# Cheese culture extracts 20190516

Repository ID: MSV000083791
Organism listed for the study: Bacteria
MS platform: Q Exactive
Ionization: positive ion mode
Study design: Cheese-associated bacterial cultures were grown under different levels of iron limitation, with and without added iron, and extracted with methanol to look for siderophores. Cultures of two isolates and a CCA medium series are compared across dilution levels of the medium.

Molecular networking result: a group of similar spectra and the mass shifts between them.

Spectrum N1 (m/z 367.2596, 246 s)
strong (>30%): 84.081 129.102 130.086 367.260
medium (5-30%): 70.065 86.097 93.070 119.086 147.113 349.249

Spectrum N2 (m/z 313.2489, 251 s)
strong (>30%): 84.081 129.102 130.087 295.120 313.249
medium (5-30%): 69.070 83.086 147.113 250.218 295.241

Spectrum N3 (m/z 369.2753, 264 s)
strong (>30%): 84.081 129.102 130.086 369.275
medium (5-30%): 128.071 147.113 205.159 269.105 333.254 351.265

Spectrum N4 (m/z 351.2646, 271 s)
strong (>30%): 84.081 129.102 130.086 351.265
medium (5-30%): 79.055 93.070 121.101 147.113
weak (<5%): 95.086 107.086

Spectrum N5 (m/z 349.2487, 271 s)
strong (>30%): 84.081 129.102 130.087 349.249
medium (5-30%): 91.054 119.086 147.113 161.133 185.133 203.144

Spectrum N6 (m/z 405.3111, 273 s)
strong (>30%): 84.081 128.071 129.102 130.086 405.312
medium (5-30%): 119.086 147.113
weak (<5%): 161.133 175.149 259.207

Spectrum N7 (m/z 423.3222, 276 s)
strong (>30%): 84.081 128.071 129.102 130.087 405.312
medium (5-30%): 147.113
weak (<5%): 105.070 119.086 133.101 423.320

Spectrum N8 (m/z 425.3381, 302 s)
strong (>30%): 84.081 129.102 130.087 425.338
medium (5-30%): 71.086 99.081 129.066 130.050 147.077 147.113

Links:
N7 vs N6: delta m/z 18.011, +H2O
N6 vs N5: delta m/z 56.062, +C4H8
N4 vs N5: delta m/z 2.016, +H2
N1 vs N5: delta m/z 18.011, +H2O
N3 vs N4: delta m/z 18.011, +H2O
N4 vs N2: delta m/z 38.016, +C3H2
N8 vs N3: delta m/z 56.063, +C4H8

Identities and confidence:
N6: Lipid FA 18:4 amide of lysine (C24H40N2O3, [M+H]+), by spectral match.
N7: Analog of FA 16:3 amide of lysine; mass difference +44.0262, +C2H4O. Ion C24H43N2O4+, neutral C24H42N2O4. The link is tentative.
N5: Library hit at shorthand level: FA 14:4 amide of lysine | C20H32N2O3 | [M+H]+. (N-acyl amide)
N4: Ion C20H35N2O3+, likely [M+H]+ of C20H34N2O3; structure open. Class: Fatty Acyls.
N1: Ion C20H35N2O4+, likely [M+H]+ of C20H34N2O4; structure open.
N3: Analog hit: FA 14:3 amide of lysine | [M+H]+ | delta +18.0106 | +H2O. Ion formula C20H37N2O4+. Probably water added: a hydrated form, or a less dehydrated ion of the same compound; the site is not known. Treat the relationship as a lead only.
N2: Composition C17H33N2O3+; not identified further. Class: Carboxylic acids and derivatives.
N8: Peaks explained: 147.113 C6H15N2O2+, 130.087 C6H12NO2+, 129.102 C6H13N2O+, 99.081 C6H11O+, 84.081 C5H10N+. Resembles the [M+H]+ spectrum of FA 18:3 amide of lysine (m/z 407.3268); the precursor differs by +H2O. Ion formula C24H45N2O4+. Likely change: water added: a hydrated form, or a less dehydrated ion of the same compound. The scaffold is a hypothesis.
